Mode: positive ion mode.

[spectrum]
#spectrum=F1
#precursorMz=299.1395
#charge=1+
1) 58.0657|8 C3H8N+
2) 211.1233|3 C14H15N2+ (loss of C3H4O3)
3) 212.1311|3 C14H16N2+•
4) 225.1025|5 C14H13N2O+ (loss of C3H6O2)
5) 239.1182|4 C15H15N2O+ (loss of C2H4O2)
6) 254.1176|4 C16H16NO2+ (loss of CH3NO)
7) 271.1447|21 C16H19N2O2+ (loss of CO)
8) 272.1481|5
9) 284.1161|6 C16H16N2O3+•
10) 299.1395|100 precursor
-> Likely formula C17H18N2O3 ([M+H]+, ion C17H19N2O3+). Retention time: 3.7 min.

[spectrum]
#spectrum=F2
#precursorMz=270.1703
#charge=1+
1) 76.0396|100 C2H6NO2+ (loss of C12H18O2)
2) 93.0700|33 C7H9+ (loss of C7H15NO4)
3) 107.0856|29 C8H11+ (loss of C6H13NO4)
4) 133.1013|32 C10H13+ (loss of C4H11NO4)
5) 135.1170|63 C10H15+ (loss of C4H9NO4)
6) 149.1327|44 C11H17+ (loss of C3H7NO4)
7) 153.1276|30 C10H17O+ (loss of C4H7NO3)
8) 177.1276|50 C12H17O+ (loss of C2H7NO3)
9) 252.1597|27 C14H22NO3+ (loss of H2O)
10) 270.1702|19 precursor
-> Likely formula C14H23NO4 ([M+H]+, ion C14H24NO4+). Retention time: 2.9 min.
Structure candidates for C14H23NO4 [M+H]+, most likely first: CCCCCC1C(=O)CCC1CC(=O)NCC(=O)O (in silico), p=12%; not listed, p=88%

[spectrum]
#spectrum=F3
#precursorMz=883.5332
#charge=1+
1) 72.0812|53 C4H10N+
2) 107.0492|10 C7H7O+
3) 205.1339|20 C12H17N2O+
4) 206.1179|100 C12H16NO2+
5) 207.1213|11
6) 220.1333|9 C13H18NO2+
7) 276.2073|9 C16H26N3O+
8) 277.1914|7 C16H25N2O2+
9) 442.2707|79 C25H36N3O4+
10) 443.2737|20
-> Ion formula C50H71N6O8+; adduct and structure open. Retention time: 2.5 min.

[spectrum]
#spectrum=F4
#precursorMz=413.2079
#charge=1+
1) 72.0812|8 C4H10N+
2) 145.0286|32 C9H5O2+
3) 147.0443|45 C9H7O2+
4) 177.0548|100 C10H9O3+
5) 178.0585|13
6) 220.1337|16 C13H18NO2+ (loss of C10H11NO3)
7) 237.1602|37 C13H21N2O2+ (loss of C10H8O3)
8) 238.1645|8
9) 250.1441|11 C14H20NO3+ (loss of C9H9NO2)
10) 267.1710|26 C14H23N2O3+ (loss of C9H6O2)
-> Likely formula C23H28N2O5 ([M+H]+, ion C23H29N2O5+). Class: Cinnamic acids and derivatives. Retention time: 3.1 min.
Structure candidates for C23H28N2O5 [M+H]+, most likely first: COc1cc(C=CC(=O)NCCCCNC(=O)CCc2ccc(O)cc2)ccc1O (in silico), p=16%; not listed, p=84%

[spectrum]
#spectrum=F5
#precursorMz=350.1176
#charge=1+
1) 70.0655|9 C4H8N+
2) 86.0966|3
3) 106.0653|100 C7H8N+ (*C(N)c1ccccc1)
4) 107.0686|5
5) 114.0008|6 C4H4NOS+
6) 118.0653|4 C8H8N+
7) 160.0428|20 C6H10NO2S+ (loss of C10H10N2O2)
8) 164.0530|5 C9H10NS+ (loss of C7H10N2O4)
9) 174.0551|20 C10H8NO2+ (loss of C6H12N2O2S)
10) 192.0481|15 C10H10NOS+ (loss of C6H10N2O3)
-> [M+H]+, C16H19N3O4S, CC1(C)SC2C(NC(=O)C(N)c3ccccc3)C(=O)N2C1C(=O)O, Ampicillin [level 2]. Retention time: 2.1 min.

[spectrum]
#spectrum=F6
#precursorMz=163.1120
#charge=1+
1) 105.0337|33 C7H5O+ (loss of C4H10)
2) 107.0493|100 C7H7O+ (loss of C4H8)
3) 108.0527|7
4) 116.0708|5
5) 135.0806|65 C9H11O+ (loss of C2H4)
6) 136.0841|6
7) 163.1120|34 precursor
-> Ion formula C11H15O+; adduct and structure open. Retention time: 3.8 min.
Structure candidates for C11H16O2 [M+H-H2O]+, most likely first: 1-(4-ethoxyphenyl)propan-1-ol, CCOc1ccc(C(O)CC)cc1, p=18%; not listed, p=82%

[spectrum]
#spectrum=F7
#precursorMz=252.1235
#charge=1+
1) 79.0545|4
2) 86.0602|100 C4H8NO+ (loss of C9H10O3)
3) 87.0443|9 C4H7O2+ (loss of C9H11NO2)
4) 87.0636|4
5) 104.0707|16 C4H10NO2+ (loss of C9H8O2)
6) 107.0494|33 C7H7O+ (loss of C6H11NO3)
7) 149.0602|7 C9H9O2+ (loss of C4H9NO2)
8) 177.0549|11 C10H9O3+ (loss of C3H9NO)
9) 197.1173|5 C11H17O3+ (loss of C2HNO)
10) 252.1233|5 precursor
-> Likely formula C13H17NO4 ([M+H]+, ion C13H18NO4+). Retention time: 2.1 min.
Structure candidates for C13H17NO4 [M+H]+, most likely first: O=C(O)CCCNC(=O)CCc1ccc(O)cc1 (in silico), p=21%; not listed, p=79%

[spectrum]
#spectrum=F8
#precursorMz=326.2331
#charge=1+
1) 67.0547|14 C5H7+
2) 79.0546|10 C6H7+
3) 86.0967|100 C5H12N+
4) 123.0419|11
5) 132.1022|76 C6H14NO2+ (loss of C12H18O2)
6) 133.1012|11
7) 135.1168|12 C10H15+ (loss of C8H17NO4)
8) 149.1329|12
9) 177.1279|13 C12H17O+ (loss of C6H15NO3)
10) 308.2233|11 C18H30NO3+ (loss of H2O)
-> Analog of FA 10:1 amide of leucine; mass difference +42.0106, +C2H2O. Likely C18H31NO4, observed as [M+H]+. Treat the relationship as a lead only. Retention time: 3.8 min.

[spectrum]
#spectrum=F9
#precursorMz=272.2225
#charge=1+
1) 70.0655|6 C4H8N+
2) 90.9768|10
3) 95.0857|7 C7H11+ (loss of C8H19NO3)
4) 111.0806|5 C7H11O+ (loss of C8H19NO2)
5) 173.1327|9 C13H17+ (loss of C2H13NO3)
6) 191.1432|6 C13H19O+ (loss of C2H11NO2)
7) 192.1384|8 C12H18NO+ (loss of C3H12O2)
8) 254.2118|41 C15H28NO2+ (loss of H2O)
9) 255.2145|9
10) 272.2224|100 precursor
-> Ion formula probably C15H30NO3+. Retention time: 2.8 min.

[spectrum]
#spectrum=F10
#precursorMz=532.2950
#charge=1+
1) 126.0221|100 C2H8NO3S+
2) 159.1170|10 C12H15+
3) 199.1482|8 C15H19+
4) 208.0638|15 C7H14NO4S+
5) 253.1953|13 C19H25+
6) 307.2423|11 C23H31+
7) 335.2373|21 C24H31O+ (loss of C2H15NO7S)
8) 336.2411|8
9) 337.2528|9 C24H33O+ (loss of C2H13NO7S)
10) 478.2624|12 C26H40NO5S+ (loss of 3 H2O)
-> Likely formula C26H45NO8S ([M+H]+, ion C26H46NO8S+). Class: Steroids and steroid derivatives. Retention time: 3.2 min.
Structure candidates for C26H45NO8S [M+H]+, most likely first: CC(CC(O)C(=O)NCCS(=O)(=O)O)C1CC(O)C2C3C(O)CC4CC(O)CCC4(C)C3CCC12C, p=9%; CC(CC(O)C(=O)NCCS(=O)(=O)O)C1CCC2C3C(O)C(O)C4CC(O)CCC4(C)C3CCC12C (in silico), p=8%; not listed, p=83%

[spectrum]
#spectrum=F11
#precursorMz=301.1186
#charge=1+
1) 124.0760|12 C7H10NO+ (loss of C9H7NO3)
2) 180.1022|56 C10H14NO2+ (loss of C6H3NO2)
3) 226.0742|21 C13H10N2O2+•
4) 229.0979|25 C13H13N2O2+ (loss of C3H4O2)
5) 240.0900|9
6) 241.0975|100 C14H13N2O2+ (loss of C2H4O2)
7) 242.1006|13
8) 255.1133|19 C15H15N2O2+ (loss of CH2O2)
9) 283.1081|71 C16H15N2O3+ (loss of H2O)
10) 284.1113|13
-> Likely formula C16H16N2O4 ([M+H]+, ion C16H17N2O4+). Retention time: 3.1 min.

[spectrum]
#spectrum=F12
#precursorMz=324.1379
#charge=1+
1) 106.0653|100 C7H8N+
2) 128.0530|28 C6H10NS+ (loss of C9H12N2O3)
3) 147.0918|43 C9H11N2+ (loss of C6H11NO3S)
4) 151.0868|33 C8H11N2O+ (loss of C7H11NO2S)
5) 160.0430|46 C6H10NO2S+ (loss of C9H12N2O)
6) 174.0587|49 C7H12NO2S+ (loss of C8H10N2O)
7) 175.0867|42 C10H11N2O+ (loss of C5H11NO2S)
8) 189.0700|32 C7H13N2O2S+ (loss of C8H9NO)
9) 307.1111|66 C15H19N2O3S+ (loss of NH3)
10) 324.1382|72 precursor
-> Ion formula C15H22N3O3S+; adduct and structure open. Retention time: 1.9 min.

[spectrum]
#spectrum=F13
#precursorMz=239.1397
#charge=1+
1) 59.0497|27 C3H7O+ (loss of C9H12N2O2)
2) 60.0813|8 C3H10N+ (loss of C9H9NO3)
3) 76.0396|9 C2H6NO2+ (loss of C10H13NO)
4) 89.0599|9
5) 101.0600|19 C5H9O2+ (loss of C7H10N2O)
6) 105.0337|100 C7H5O+ (loss of C5H14N2O2)
7) 106.0370|8
8) 149.0600|47 C9H9O2+ (loss of C3H10N2O)
9) 163.0756|67 C10H11O2+ (loss of C2H8N2O)
10) 181.0498|7
-> Likely formula C12H15NO3 ([M+NH4]+, ion C12H19N2O3+). Retention time: 2.1 min.

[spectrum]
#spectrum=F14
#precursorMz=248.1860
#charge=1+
1) 93.0701|3
2) 124.0871|3
3) 133.1015|7 C10H13+ (loss of C2H13NO4)
4) 135.1171|100 C10H15+ (loss of C2H11NO4)
5) 136.1205|9
6) 149.1328|5 C11H17+ (loss of CH9NO4)
7) 159.1172|3
8) 177.1277|12 C12H17O+ (loss of H9NO3)
9) 195.1383|17 C12H19O2+ (loss of 2 H2O + NH3)
10) 213.1490|5 C12H21O3+ (loss of H2O + NH3)
-> Likely formula C12H22O4 ([M+NH4]+, ion C12H26NO4+). Retention time: 2.5 min.

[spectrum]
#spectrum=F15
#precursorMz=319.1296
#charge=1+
1) 226.0738|15 C13H10N2O2+•
2) 229.0977|18 C13H13N2O2+ (loss of C3H6O3)
3) 241.0976|100 C14H13N2O2+ (loss of C2H6O3)
4) 242.1010|16
5) 255.1135|16 C15H15N2O2+ (loss of CH2O2 + H2O)
6) 256.0973|70 C15H14NO3+ (loss of CH5NO2)
7) 273.1237|22 C15H17N2O3+ (loss of CH2O2)
8) 283.1081|95 C16H15N2O3+ (loss of 2 H2O)
9) 301.1187|36 C16H17N2O4+ (loss of H2O)
10) 302.1031|20 C16H16NO5+ (loss of NH3)
-> Likely formula C16H18N2O5 ([M+H]+, ion C16H19N2O5+). Retention time: 2.8 min.
Structure candidates for C16H18N2O5 [M+H]+, most likely first: C=CC1=C(C)C(=O)NC1(O)C=C1NC(=O)C(CCC(=O)O)=C1C, p=19%; C=CC1=C(C)C(=O)NC1=CC1(O)NC(=O)C(CCC(=O)O)=C1C, p=8%; C=CC1=C(C)C(O)(C=C2NC(=O)C(CCC(=O)O)=C2C)NC1=O, p=6%; not listed, p=67%

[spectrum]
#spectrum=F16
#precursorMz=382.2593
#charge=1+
1) 60.0813|29 C3H10N+
2) 81.0702|12 C6H9+
3) 85.0286|66 C4H5O2+
4) 91.0544|9 C7H7+
5) 95.0857|13 C7H11+
6) 119.0857|13 C9H11+
7) 161.1327|22 C12H17+
8) 232.1183|100 C10H18NO5+ (loss of C11H18)
9) 233.1217|10
10) 382.2593|67 precursor
-> Level 3: CAR 14:3;O | C21H35NO5 | [M+H]+. Retention time: 3.9 min.

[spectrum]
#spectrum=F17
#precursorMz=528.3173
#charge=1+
1) 85.0650|9 C5H9O+
2) 111.0805|10 C7H11O+
3) 197.0809|10 C10H13O4+
4) 253.1956|12 C19H25+
5) 281.2268|57 C21H29+
6) 282.2301|13
7) 299.2374|100 C21H31O+
8) 300.2409|25
9) 317.2484|25 C21H33O2+
10) 335.2587|17 C21H35O3+ (loss of C6H11NO6)
-> Likely formula C27H42O9 ([M+NH4]+, ion C27H46NO9+). Class: Steroids and steroid derivatives. Retention time: 3.6 min.

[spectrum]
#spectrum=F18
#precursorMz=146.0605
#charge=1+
1) 91.0544|4 C7H7+ (loss of C2HNO)
2) 100.0759|3
3) 100.1122|13
4) 105.9540|3
5) 118.0653|100 C8H8N+ (loss of CO)
6) 119.0687|10
7) 121.9664|2
8) 123.9646|7
9) 146.0603|42 precursor
-> Ion formula C9H8NO+; adduct and structure open. Class: Indoles and derivatives. Retention time: 2.8 min.

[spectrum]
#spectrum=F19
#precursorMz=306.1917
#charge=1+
1) 67.0547|15 C5H7+
2) 69.0703|11 C5H9+
3) 71.0496|11 C4H7O+
4) 79.0546|9 C6H7+
5) 81.0701|12 C6H9+
6) 90.9768|11
7) 95.0493|10 C6H7O+
8) 97.0649|36 C6H9O+
9) 111.0807|9 C7H11O+ (loss of C7H17NO5)
10) 113.0599|100 C6H9O2+ (loss of C8H19NO4)
-> Likely formula C14H24O6 ([M+NH4]+, ion C14H28NO6+). Retention time: 3.4 min.

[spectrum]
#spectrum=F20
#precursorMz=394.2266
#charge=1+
1) 67.0547|70 C5H7+
2) 81.0702|100 C6H9+
3) 93.0701|42 C7H9+
4) 95.0857|86 C7H11+
5) 109.1014|45 C8H13+
6) 121.1015|37 C9H13+
7) 135.1171|40 C10H15+
8) 277.2168|70
9) 279.2321|47
10) 359.1891|49 C18H31O5S+ (loss of H2O + NH3)
-> Likely formula C18H32O6S ([M+NH4]+, ion C18H36NO6S+). Class: Fatty Acyls. Retention time: 3.8 min.

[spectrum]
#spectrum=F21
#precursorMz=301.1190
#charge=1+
1) 97.0650|9 C6H9O+
2) 135.1172|11
3) 163.0757|13 C10H11O2+ (loss of C6H6N2O2)
4) 227.1179|17 C14H15N2O+ (loss of C2H2O3)
5) 249.1131|9
6) 255.1133|100 C15H15N2O2+ (loss of CH2O2)
7) 256.1166|13
8) 257.1290|52 C15H17N2O2+ (loss of CO2)
9) 285.1242|14
10) 301.1190|12 precursor
-> Likely formula C16H16N2O4 ([M+H]+, ion C16H17N2O4+). Retention time: 2.6 min.

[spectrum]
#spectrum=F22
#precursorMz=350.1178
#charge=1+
1) 86.0966|3
2) 114.0375|13 C5H8NS+
3) 120.0811|7 C8H10N+
4) 130.0654|17 C9H8N+
5) 157.1338|4
6) 160.0430|100 C6H10NO2S+ (loss of C10H10N2O2)
7) 161.0468|7
8) 162.0387|3
9) 188.0708|3
10) 191.0818|8 C10H11N2O2+ (loss of C6H9NO2S)
-> Likely formula C16H19N3O4S ([M+H]+, ion C16H20N3O4S+). Retention time: 2.7 min.
Structure candidates for C16H19N3O4S [M+H]+, most likely first: Ampicillin, CC1(C)SC2C(NC(=O)C(N)c3ccccc3)C(=O)N2C1C(=O)O, p=30%; CC1(C)SC(C2NC(=O)C(c3ccccc3)NC2=O)NC1C(=O)O, p=13%; not listed, p=57%

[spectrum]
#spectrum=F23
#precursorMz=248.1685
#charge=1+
1) 57.0341|30 C3H5O+ (loss of C9H21NOS)
2) 59.0497|43 C3H7O+ (loss of C9H19NOS)
3) 69.0703|33 C5H9+ (loss of C7H17NO2S)
4) 97.0650|35 C6H9O+ (loss of C6H17NOS)
5) 101.0599|42 C5H9O2+ (loss of C7H17NS)
6) 123.0807|34 C8H11O+ (loss of C4H15NOS)
7) 124.0872|41
8) 135.1170|78 C10H15+ (loss of C2H11NO2S)
9) 153.1276|91 C10H17O+ (loss of C2H9NOS)
10) 231.1417|100 C12H23O2S+ (loss of NH3)
-> Ion formula C12H26NO2S+; adduct and structure open. Retention time: 3.5 min.

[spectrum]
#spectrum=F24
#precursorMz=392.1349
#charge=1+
1) 57.0705|9 C4H9+
2) 71.0860|13 C5H11+
3) 86.0967|8
4) 120.0810|4
5) 149.0236|100 C8H5O3+
6) 150.0269|15
7) 167.0341|8 C8H7O4+
8) 297.0759|8 C17H13O5+ (loss of C2H9NO3)
9) 357.0975|19 C19H17O7+ (loss of H2O + NH3)
10) 358.1013|6
-> Likely formula C19H18O8 ([M+NH4]+, ion C19H22NO8+). Retention time: 3.0 min.

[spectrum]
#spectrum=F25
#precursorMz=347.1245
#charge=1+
1) 138.0555|14 C7H8NO2+
2) 149.0601|24 C9H9O2+ (loss of C8H10N2O4)
3) 166.0504|15 C8H8NO3+ (loss of C9H11NO3)
4) 169.0863|15 C9H13O3+ (loss of C8H6N2O3)
5) 187.1441|21
6) 226.0863|17 C14H12NO2+ (loss of C3H7NO4)
7) 241.0972|25 C14H13N2O2+ (loss of C3H6O4)
8) 287.1031|21 C15H15N2O4+ (loss of C2H4O2)
9) 301.1186|27 C16H17N2O4+ (loss of CH2O2)
10) 347.1241|100 precursor
-> Ion formula probably C17H19N2O6+. Retention time: 2.4 min.

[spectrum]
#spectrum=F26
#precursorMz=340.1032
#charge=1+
1) 73.0289|3
2) 85.0287|10 C4H5O2+
3) 113.0235|5 C5H5O3+
4) 131.0341|3
5) 141.0185|5 C6H5O4+ (loss of C9H13NO4)
6) 159.0291|3
7) 164.0709|100 C9H10NO2+ (loss of C6H8O6)
8) 165.0742|11
9) 340.1034|6 precursor
-> Ion formula C15H18NO8+; adduct and structure open. Class: Organooxygen compounds. Retention time: 2.2 min.

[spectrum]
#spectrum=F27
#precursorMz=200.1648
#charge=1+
1) 67.0547|24 C5H7+ (loss of C6H15NO2)
2) 71.0495|22 C4H7O+ (loss of C7H15NO)
3) 81.0701|100 C6H9+ (loss of C5H13NO2)
4) 85.0650|44 C5H9O+ (loss of C6H13NO)
5) 95.0856|77 C7H11+ (loss of C4H11NO2)
6) 128.1436|36
7) 128.9509|28
8) 131.9745|41
9) 147.1171|42 C11H15+ (loss of 2 H2O + NH3)
10) 165.1275|33 C11H17O+ (loss of H2O + NH3)
-> Ion formula C11H22NO2+; adduct and structure open. Retention time: 3.3 min.

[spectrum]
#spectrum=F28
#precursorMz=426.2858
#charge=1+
1) 60.0814|28 C3H10N+
2) 67.0547|18 C5H7+
3) 81.0701|17 C6H9+
4) 85.0286|43 C4H5O2+
5) 91.0544|41 C7H7+
6) 93.0700|26 C7H9+
7) 105.0699|23 C8H9+
8) 107.0858|26 C8H11+
9) 133.1014|87 C10H13+
10) 426.2856|100 precursor
-> [M+H]+ of CAR 16:3;O2, C23H39NO6 (rule-based lipid annotation). Retention time: 3.4 min.

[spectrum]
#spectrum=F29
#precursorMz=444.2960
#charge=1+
1) 60.0812|24 C3H10N+
2) 71.0859|23 C5H11+
3) 79.0545|16 C6H7+
4) 85.0286|42 C4H5O2+
5) 95.0856|18 C7H11+
6) 99.0805|16 C6H11O+
7) 109.0649|20 C7H9O+
8) 223.1697|21 C14H23O2+
9) 253.1075|30
10) 444.2958|100 precursor
-> Likely formula C23H41NO7 ([M+H]+, ion C23H42NO7+). Retention time: 3.3 min.

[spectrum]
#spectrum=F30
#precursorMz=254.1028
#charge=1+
1) 76.0396|15 C2H6NO2+ (loss of C10H10O3)
2) 84.0811|6 C5H10N+ (loss of C7H6O5)
3) 137.0600|100 C8H9O2+ (loss of C4H7NO3)
4) 138.0634|7
5) 149.0601|30 C9H9O2+ (loss of C3H7NO3)
6) 152.0709|34 C8H10NO2+ (loss of C4H6O3)
7) 163.0756|6 C10H11O2+ (loss of C2H5NO3)
8) 179.0706|21 C10H11O3+ (loss of C2H5NO2)
9) 194.0815|11 C10H12NO3+ (loss of C2H4O2)
10) 197.1176|6
-> Likely formula C12H15NO5 ([M+H]+, ion C12H16NO5+). Retention time: 2.0 min.
Structure candidates for C12H15NO5 [M+H]+, most likely first: 2-[3-(4-hydroxy-3-methoxyphenyl)propanoylamino]acetic acid, COc1cc(CCC(=O)NCC(=O)O)ccc1O (in silico), p=8%; Dihydroferuloylglycine, COc1cc(CCC(=O)OC(=O)CN)ccc1O, p=5%; not listed, p=87%

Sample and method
Organism: Mus musculus
Mass spectrometer: Q Exactive
Material: feces
Method: C18 positive mode DDA Q Exactive
Study: Maternal Infant Mouse Antibiotics
Tags: antibiotics, milk
